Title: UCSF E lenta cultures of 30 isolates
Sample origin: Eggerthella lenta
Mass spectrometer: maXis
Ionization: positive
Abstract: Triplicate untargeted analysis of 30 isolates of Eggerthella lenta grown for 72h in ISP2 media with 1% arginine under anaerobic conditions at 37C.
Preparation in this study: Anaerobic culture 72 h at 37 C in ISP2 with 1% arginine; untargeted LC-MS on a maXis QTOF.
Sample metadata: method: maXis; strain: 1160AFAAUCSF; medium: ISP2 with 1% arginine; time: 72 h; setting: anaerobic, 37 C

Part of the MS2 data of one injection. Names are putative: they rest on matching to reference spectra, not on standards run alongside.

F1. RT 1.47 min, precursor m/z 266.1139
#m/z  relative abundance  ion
266.114  100  C12H16N3O4+ (precursor)
248.103  53  C12H14N3O3+
202.098  38  C11H12N3O+
236.103  15  C11H14N3O3+
220.109  12  C11H14N3O2+
252.134  11
190.097  10  C10H12N3O+
86.097  8  C5H12N+
249.108  6
84.080  6
129.103  5  C6H13N2O+
95.060  4  C5H7N2+
209.130  4
120.081  4  C8H10N+
136.061  4  C4H10NO4+
177.088  4  C6H13N2O4+
78.033  3  C5H4N+
174.102  3  C10H12N3+
Ion C12H16N3O4+, likely [M+H]+ of C12H15N3O4; structure open.

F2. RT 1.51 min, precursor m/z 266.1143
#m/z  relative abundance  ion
266.114  100  C12H16N3O4+ (precursor)
248.103  48  C12H14N3O3+
202.098  43  C11H12N3O+
236.103  15  C11H14N3O3+
220.109  9  C11H14N3O2+
190.096  9
249.108  9
252.134  4
86.095  4
95.060  4  C5H7N2+
84.080  4  C5H10N+
106.028  3  C6H4NO+
177.089  3
120.079  3
203.102  3
174.104  3  C10H12N3+
129.102  3  C6H13N2O+
133.038  2
Ion C12H16N3O4+, likely [M+H]+ of C12H15N3O4; structure open.

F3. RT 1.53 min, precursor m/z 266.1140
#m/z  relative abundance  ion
266.114  100  C12H16N3O4+ (precursor)
248.104  50  C12H14N3O3+
202.099  44  C11H12N3O+
236.105  15  C11H14N3O3+
220.109  10  C11H14N3O2+
86.096  10  C5H12N+
252.136  10
249.108  9
190.097  7  C10H12N3O+
129.102  6  C6H13N2O+
203.100  5
176.085  5
120.082  5  C8H10N+
106.028  4
95.060  4  C5H7N2+
84.080  4  C5H10N+
124.040  3  C6H6NO2+
164.083  3  C8H10N3O+
Ion C12H16N3O4+, likely [M+H]+ of C12H15N3O4; structure open.

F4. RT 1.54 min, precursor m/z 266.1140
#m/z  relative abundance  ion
266.115  100  C12H16N3O4+ (precursor)
248.104  56  C12H14N3O3+
202.098  44  C11H12N3O+
236.104  17  C11H14N3O3+
252.136  12
249.107  10
190.099  9
84.081  7  C5H10N+
203.101  7
220.108  7  C11H14N3O2+
177.090  6
78.033  5
106.030  4  C6H4NO+
120.082  4  C8H10N+
136.063  4
237.110  3
86.096  3  C5H12N+
95.060  3  C5H7N2+
Ion C12H16N3O4+, likely [M+H]+ of C12H15N3O4; structure open.

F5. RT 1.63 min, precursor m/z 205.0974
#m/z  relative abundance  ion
188.071  100  C11H10NO2+
118.065  27  C8H8N+
146.060  21  C9H8NO+
120.078  12
205.097  10  C11H13N2O2+ (precursor)
159.093  9  C10H11N2+
189.075  7
115.054  6  C9H7+
86.096  5
147.064  5
110.069  4
84.080  4
129.103  4
143.071  3
117.058  3
109.065  3
142.061  3
103.055  3
Tentative: Tryptophan (C11H12N2O2, [M+H]+), NC(Cc1c[nH]c2ccccc12)C(=O)O, or a close isomer. Alternative with the same formula: O=C(O)CNCc1c[nH]c2ccccc12. (Organoheterocyclic compounds > Indoles and derivatives)

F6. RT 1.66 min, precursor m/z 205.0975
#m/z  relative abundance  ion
188.071  100  C11H10NO2+
146.060  17  C9H8NO+
118.065  14  C8H8N+
120.080  13
120.066  10
189.075  9
169.087  9
143.073  8
205.097  6  C11H13N2O2+ (precursor)
144.077  5
147.116  5
86.096  5
84.081  5  C5H10N+
129.100  4
130.087  4
170.059  4
102.055  4
117.060  3
Ion C11H13N2O2+, likely [M+H]+ of C11H12N2O2; structure open.
Ranked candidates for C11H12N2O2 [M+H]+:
Tryptophan, NC(Cc1c[nH]c2ccccc12)C(=O)O 0.30
2-(1H-indol-3-ylmethylamino)acetic acid, O=C(O)CNCc1c[nH]c2ccccc12 0.04
2-amino-3-indolizin-1-ylpropanoic acid, NC(Cc1ccn2ccccc12)C(=O)O 0.03
none of these 0.63

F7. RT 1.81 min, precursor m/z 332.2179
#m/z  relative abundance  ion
86.096  100  C5H12N+
199.181  46  C11H23N2O+
219.134  24  C9H19N2O4+
185.168  17
110.070  15  C5H8N3+
227.173  15
213.160  14  C11H21N2O2+
84.080  13  C5H10N+
223.065  12
129.104  12
201.129  12  C14H17O+
217.120  11  C9H17N2O4+
87.099  10
207.033  10
84.043  10
138.055  9  C7H8NO2+
330.205  8
159.089  8
Ion C15H30N3O5+, likely [M+H]+ of C15H29N3O5; structure open.

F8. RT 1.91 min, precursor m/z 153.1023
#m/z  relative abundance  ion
153.102  100  C8H13N2O+ (precursor)
135.091  26  C8H11N2+
123.091  15  C7H11N2+
122.083  6  C7H10N2+•
136.098  3
107.060  3  C6H7N2+
84.047  3
110.084  3
124.100  2
93.070  2  C7H9+
121.018  2
135.027  2
125.002  1
140.981  1
91.028  1
110.031  1
113.967  1
136.076  1  C8H10NO+
Ion C8H13N2O+, likely [M+H]+ of C8H12N2O; structure open.
Ranked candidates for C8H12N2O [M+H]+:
2-(3,6-dimethylpyrazin-2-yl)ethanol, Cc1cnc(C)c(CCO)n1 0.30
2-(5,6-dimethylpyrazin-2-yl)ethanol, Cc1ncc(CCO)nc1C 0.07
Cc1cnc(CCO)c(C)n1 (in silico) 0.06
none of these 0.57

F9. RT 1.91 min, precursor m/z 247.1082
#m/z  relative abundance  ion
156.082  100  C11H10N+
129.071  36  C10H9+
230.083  29
120.081  26  C8H10N+
132.081  26  C9H10N+
247.108  25  C13H15N2O3+ (precursor)
157.080  18
84.081  17  C5H10N+
130.064  16
159.090  13
115.057  13
184.079  12
128.063  12  C10H8+•
144.081  12  C10H10N+
174.096  11
154.066  10  C11H8N+
151.077  9
155.073  8
Ion formula C13H15N2O3+; adduct and structure open.

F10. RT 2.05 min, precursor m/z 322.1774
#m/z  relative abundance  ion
120.081  100  C8H10N+
219.150  37  C13H19N2O+
86.097  21  C5H12N+
129.104  14
110.073  13
293.090  12
247.146  11
84.081  8  C5H10N+
98.974  8
121.085  8
136.072  5  C3H10N3O3+
201.009  5
231.124  5
223.104  5
175.110  5
311.102  5
209.128  4  C11H17N2O2+
110.976  4
Ion C16H24N3O4+, likely [M+H]+ of C16H23N3O4; structure open.
Ranked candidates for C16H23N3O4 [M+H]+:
Phe-Val-Gly, CC(C)C(NC(=O)C(N)Cc1ccccc1)C(=O)NCC(=O)O 0.17
Val-Phe-Gly, CC(C)C(N)C(=O)NC(Cc1ccccc1)C(=O)NCC(=O)O 0.08
Phe-Gly-Val, CC(C)C(NC(=O)CNC(=O)C(N)Cc1ccccc1)C(=O)O 0.04
none of these 0.71

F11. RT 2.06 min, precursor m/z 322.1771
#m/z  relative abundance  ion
120.080  100  C8H10N+
219.150  43  C13H19N2O+
247.143  18  C14H19N2O2+
86.097  15  C5H12N+
84.082  15  C5H10N+
129.104  14
293.094  13
175.106  10
110.071  10  C5H8N3+
275.085  8
114.098  7
97.029  7  C5H5O2+
112.086  7
220.153  5
248.146  5
127.039  5  C6H7O3+
85.028  5  C4H5O2+
223.112  5
Ion C16H24N3O4+, likely [M+H]+ of C16H23N3O4; structure open.
Ranked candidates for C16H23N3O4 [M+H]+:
Phe-Val-Gly, CC(C)C(NC(=O)C(N)Cc1ccccc1)C(=O)NCC(=O)O 0.17
Val-Phe-Gly, CC(C)C(N)C(=O)NC(Cc1ccccc1)C(=O)NCC(=O)O 0.08
Phe-Gly-Val, CC(C)C(NC(=O)CNC(=O)C(N)Cc1ccccc1)C(=O)O 0.04
none of these 0.71

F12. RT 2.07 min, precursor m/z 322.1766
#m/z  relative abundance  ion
120.081  100  C8H10N+
219.149  81  C13H19N2O+
86.097  32  C5H12N+
247.144  32  C14H19N2O2+
129.104  25
175.110  20  C10H13N3+•
84.080  19  C5H10N+
293.094  17
220.158  16  C13H20N2O+•
110.069  16
121.085  13
248.145  10
156.076  10
102.054  8  C4H8NO2+
147.117  7  C11H15+
189.120  7
116.070  7  C5H10NO2+
152.986  6
Ion C16H24N3O4+, likely [M+H]+ of C16H23N3O4; structure open.
Ranked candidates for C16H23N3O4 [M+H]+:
Phe-Val-Gly, CC(C)C(NC(=O)C(N)Cc1ccccc1)C(=O)NCC(=O)O 0.17
Val-Phe-Gly, CC(C)C(N)C(=O)NC(Cc1ccccc1)C(=O)NCC(=O)O 0.08
Phe-Gly-Val, CC(C)C(NC(=O)CNC(=O)C(N)Cc1ccccc1)C(=O)O 0.04
none of these 0.71

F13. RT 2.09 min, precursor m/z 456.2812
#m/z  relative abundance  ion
244.129  100  C10H18N3O4+
86.096  26  C5H12N+
129.102  15  C6H13N2O+
84.080  13
130.051  11  C5H8NO3+
245.134  10
147.077  10  C5H11N2O3+
110.070  10  C5H8N3+
373.181  10
421.199  9
230.139  7  C11H20NO4+
439.208  7
126.056  6  C6H8NO2+
185.162  6
136.077  5
227.105  5
143.120  4
226.154  4
Ion C21H38N5O6+, likely [M+H]+ of C21H37N5O6; structure open.

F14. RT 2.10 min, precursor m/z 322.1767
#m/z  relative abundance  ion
120.080  100  C8H10N+
219.150  74  C13H19N2O+
86.096  36  C5H12N+
247.144  26  C14H19N2O2+
129.102  21  C6H13N2O+
84.081  19  C5H10N+
136.076  13  C8H10NO+
110.071  12  C5H8N3+
220.155  10
223.108  9  C11H15N2O3+
116.072  7  C5H10NO2+
121.083  6
147.116  6  C11H15+
175.111  5
248.146  5
226.156  5  C11H20N3O2+
112.088  4
84.043  4
Ion C16H24N3O4+, likely [M+H]+ of C16H23N3O4; structure open.
Ranked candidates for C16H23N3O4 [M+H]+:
Phe-Val-Gly, CC(C)C(NC(=O)C(N)Cc1ccccc1)C(=O)NCC(=O)O 0.17
Val-Phe-Gly, CC(C)C(N)C(=O)NC(Cc1ccccc1)C(=O)NCC(=O)O 0.08
Phe-Gly-Val, CC(C)C(NC(=O)CNC(=O)C(N)Cc1ccccc1)C(=O)O 0.04
none of these 0.71

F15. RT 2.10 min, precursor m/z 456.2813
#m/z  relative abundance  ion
244.130  100  C10H18N3O4+
147.077  13  C5H11N2O3+
110.071  13  C5H8N3+
86.096  11
245.130  8  C14H17N2O2+
373.178  8
84.080  7  C5H10N+
130.052  7
421.198  7
439.208  6
129.103  5  C6H13N2O+
454.299  4
85.031  4
136.075  4
229.155  4
454.258  4
143.120  4
158.092  3
Ion C21H38N5O6+, likely [M+H]+ of C21H37N5O6; structure open.

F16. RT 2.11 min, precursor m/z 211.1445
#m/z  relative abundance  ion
211.144  100  C11H19N2O2+ (precursor)
84.081  56  C5H10N+
86.096  55  C5H12N+
120.081  44  C8H10N+
129.102  38  C6H13N2O+
136.077  23  C8H10NO+
154.073  20
84.958  19
126.090  13
98.062  11
195.106  11
170.132  10
138.128  10  C9H16N+
130.062  9
137.058  9
139.141  9
114.105  8
193.082  8
Ion formula C11H19N2O2+; adduct and structure open.

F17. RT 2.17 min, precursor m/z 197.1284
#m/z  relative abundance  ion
120.080  100  C8H10N+
197.130  49  C10H17N2O2+ (precursor)
129.103  45  C6H13N2O+
84.081  41  C5H10N+
121.086  13
154.072  8
83.059  8
103.055  7  C8H7+
139.074  7
166.087  6  C9H12NO2+
171.147  6
130.100  6
93.068  5
183.149  5
130.084  5
134.100  5
100.078  4
138.130  4
Ion formula C10H17N2O2+; adduct and structure open.
Ranked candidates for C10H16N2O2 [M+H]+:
N-(2-oxoazepan-3-yl)but-2-enamide, CC=CC(=O)NC1CCCCNC1=O 0.15
none of these 0.85

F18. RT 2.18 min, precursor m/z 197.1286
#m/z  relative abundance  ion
120.081  100  C8H10N+
129.102  52  C6H13N2O+
197.129  48  C10H17N2O2+ (precursor)
84.081  35  C5H10N+
166.088  18
103.054  8  C8H7+
86.097  7  C5H12N+
121.086  7
130.102  6
83.059  5
182.165  5
112.084  5
93.069  4
130.081  4
168.081  4
111.093  4
114.100  4
113.065  3
Ion formula C10H17N2O2+; adduct and structure open.
Ranked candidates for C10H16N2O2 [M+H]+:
N-(2-oxoazepan-3-yl)but-2-enamide, CC=CC(=O)NC1CCCCNC1=O 0.16
none of these 0.84

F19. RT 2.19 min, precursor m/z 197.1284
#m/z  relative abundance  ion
120.081  100  C8H10N+
197.128  86  C10H17N2O2+ (precursor)
84.081  76  C5H10N+
129.102  70  C6H13N2O+
166.085  24
83.060  19  C4H7N2+
121.082  14
86.096  12  C5H12N+
167.087  9
179.118  9  C10H15N2O+
103.055  9  C8H7+
138.128  8  C9H16N+
110.068  7
190.119  7
189.075  6
165.051  5
149.059  5
97.076  5  C5H9N2+
Ion formula C10H17N2O2+; adduct and structure open.
Ranked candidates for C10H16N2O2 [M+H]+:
N-(2-oxoazepan-3-yl)but-2-enamide, CC=CC(=O)NC1CCCCNC1=O 0.15
none of these 0.85

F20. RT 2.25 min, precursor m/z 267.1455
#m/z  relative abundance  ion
267.146  100  C12H19N4O3+ (precursor)
86.097  50  C5H12N+
136.112  45  C9H14N+
84.081  35  C5H10N+
134.096  28  C9H12N+
120.080  27
110.070  27
180.101  21  C8H12N4O+•
129.103  20  C6H13N2O+
195.162  19  C10H19N4+
239.150  16  C11H19N4O2+
82.064  16
112.088  14  C5H10N3+
114.102  12
94.064  11  C6H8N+
136.074  10  C6H8N4+•
179.117  10
84.043  10
Best ion formula, uncertain: C12H19N4O3+.

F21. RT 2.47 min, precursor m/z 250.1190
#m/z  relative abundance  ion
250.119  100  C12H16N3O3+ (precursor)
204.114  45  C11H14N3O+
86.096  26  C5H12N+
129.103  8  C6H13N2O+
84.081  8  C5H10N+
120.081  5  C8H10N+
205.117  4
226.156  3
176.119  3  C10H14N3+
112.087  2  C5H10N3+
95.060  2  C5H7N2+
159.092  1
215.085  1
134.096  1
156.076  1
132.100  1
110.072  1
144.082  1
Best ion formula, uncertain: C12H16N3O3+.

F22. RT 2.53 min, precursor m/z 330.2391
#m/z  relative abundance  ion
185.165  100  C10H21N2O+
171.150  87  C9H19N2O+
86.096  65  C5H12N+
199.144  59  C10H19N2O2+
213.161  54  C11H21N2O2+
231.171  18  C11H23N2O3+
217.154  18  C10H21N2O3+
173.129  14  C8H17N2O2+
120.081  14  C8H10N+
186.169  11
84.081  9  C5H10N+
144.080  9  C10H10N+
201.124  8  C9H17N2O3+
172.152  8
129.101  7
214.164  6
200.147  6
118.087  4
Ion C16H32N3O4+, likely [M+H]+ of C16H31N3O4; structure open.
Ranked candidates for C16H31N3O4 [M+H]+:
Leu-Val-Val, CC(C)CC(N)C(=O)NC(C(=O)NC(C(=O)O)C(C)C)C(C)C 0.08
Ile-Val-Val, CCC(C)C(N)C(=O)NC(C(=O)NC(C(=O)O)C(C)C)C(C)C 0.04
none of these 0.88

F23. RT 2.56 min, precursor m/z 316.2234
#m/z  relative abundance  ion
157.134  100  C8H17N2O+
86.096  86  C5H12N+
185.129  45  C9H17N2O2+
144.081  9  C10H10N+
158.138  9
132.102  8  C6H14NO2+
169.076  8  C11H9N2+
120.080  7  C8H10N+
245.186  6  C12H25N2O3+
186.133  5
203.141  5  C9H19N2O3+
84.080  5  C5H10N+
156.081  5  C11H10N+
110.071  4  C5H8N3+
270.126  2
170.056  2
299.143  2
129.102  2
Ion C15H30N3O4+, likely [M+H]+ of C15H29N3O4; structure open.

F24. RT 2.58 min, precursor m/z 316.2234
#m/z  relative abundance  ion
86.096  100  C5H12N+
157.133  78  C8H17N2O+
185.129  50  C9H17N2O2+
120.081  27  C8H10N+
144.081  16  C10H10N+
132.102  16  C6H14NO2+
203.140  12  C9H19N2O3+
245.187  9  C12H25N2O3+
84.081  8  C5H10N+
244.167  8  C11H22N3O3+
158.137  7
87.100  7
171.091  6  C11H11N2+
129.102  6  C6H13N2O+
110.070  5  C5H8N3+
130.064  5
205.097  4
136.077  4
Ion C15H30N3O4+, likely [M+H]+ of C15H29N3O4; structure open.

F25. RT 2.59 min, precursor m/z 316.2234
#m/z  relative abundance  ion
86.096  100  C5H12N+
157.134  90  C8H17N2O+
185.128  55  C9H17N2O2+
120.080  16  C8H10N+
132.102  13  C6H14NO2+
84.081  11  C5H10N+
245.186  9  C12H25N2O3+
203.140  9  C9H19N2O3+
314.283  8
186.132  8
158.139  7
142.121  6
144.080  6  C10H10N+
87.100  5
246.191  4
130.064  3
110.070  3
160.074  3
Ion C15H30N3O4+, likely [M+H]+ of C15H29N3O4; structure open.

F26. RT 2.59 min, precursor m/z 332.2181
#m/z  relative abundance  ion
173.129  100  C8H17N2O2+
86.096  99  C5H12N+
120.081  93  C8H10N+
201.122  40
128.107  22  C7H14NO+
84.081  22  C5H10N+
132.102  22  C6H14NO2+
219.136  17  C12H17N3O+•
129.103  15  C6H13N2O+
110.073  11
136.076  11  C8H10NO+
176.121  10
112.083  9
159.094  9
330.135  9
188.068  9
217.127  8
330.193  7
Ion C15H30N3O5+, likely [M+H]+ of C15H29N3O5; structure open.

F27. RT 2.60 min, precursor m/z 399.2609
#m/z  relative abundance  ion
229.155  100  C11H21N2O3+
286.176  39  C13H24N3O4+
86.096  38  C5H12N+
127.087  31  C6H11N2O+
155.082  22  C7H11N2O2+
399.260  15  C19H35N4O5+ (precursor)
159.092  12  C10H11N2+
230.157  11
132.080  11
110.071  9  C5H8N3+
120.082  9  C8H10N+
268.164  9
130.064  8  C9H8N+
84.082  7  C5H10N+
116.071  6  C5H10NO2+
258.161  6
169.133  6  C9H17N2O+
129.102  6  C6H13N2O+
Ion C19H35N4O5+, likely [M+H]+ of C19H34N4O5; structure open. Likely class: Polypeptides.

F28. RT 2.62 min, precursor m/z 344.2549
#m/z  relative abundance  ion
185.165  100  C10H21N2O+
86.096  89  C5H12N+
213.160  59  C11H21N2O2+
231.171  14  C11H23N2O3+
186.168  11
229.155  9  C11H21N2O3+
245.185  9  C12H25N2O3+
199.181  9  C11H23N2O+
183.149  7  C10H19N2O+
211.142  7
342.240  7
214.166  6
132.102  5  C6H14NO2+
227.179  4
87.100  4
344.254  4  C17H34N3O4+ (precursor)
120.081  3
232.173  3
Ion C17H34N3O4+, likely [M+H]+ of C17H33N3O4; structure open.

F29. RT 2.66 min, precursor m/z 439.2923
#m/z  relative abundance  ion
326.208  100  C16H28N3O4+
211.145  94  C11H19N2O2+
229.155  88  C11H21N2O3+
183.150  58  C10H19N2O+
439.291  53  C22H39N4O5+ (precursor)
86.096  52  C5H12N+
120.081  26  C8H10N+
98.060  18  C5H8NO+
212.148  13
327.210  11
321.183  11  C17H25N2O4+
126.056  10  C6H8NO2+
233.167  9  C14H21N2O+
129.102  9  C6H13N2O+
128.107  8  C7H14NO+
230.158  7
279.174  7  C20H23O+
201.125  7  C9H17N2O3+
Ion C22H39N4O5+, likely [M+H]+ of C22H38N4O5; structure open. Likely class: Polypeptides.
Ranked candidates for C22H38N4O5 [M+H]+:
CC(C)CC(N)C(=O)N1CCCC1C(=O)N1CCCC1C(=O)NC(CC(C)C)C(=O)O 0.09
CCC(C)C(N)C(=O)N1CCCC1C(=O)N1CCCC1C(=O)NC(CC(C)C)C(=O)O (in silico) 0.07
CCC(C)C(NC(=O)C1CCCN1C(=O)C1CCCN1C(=O)C(N)CC(C)C)C(=O)O (in silico) 0.04
CCC(C)C(N)C(=O)N1CCCC1C(=O)N1CCCC1C(=O)NC(C(=O)O)C(C)CC (in silico) 0.04
none of these 0.76
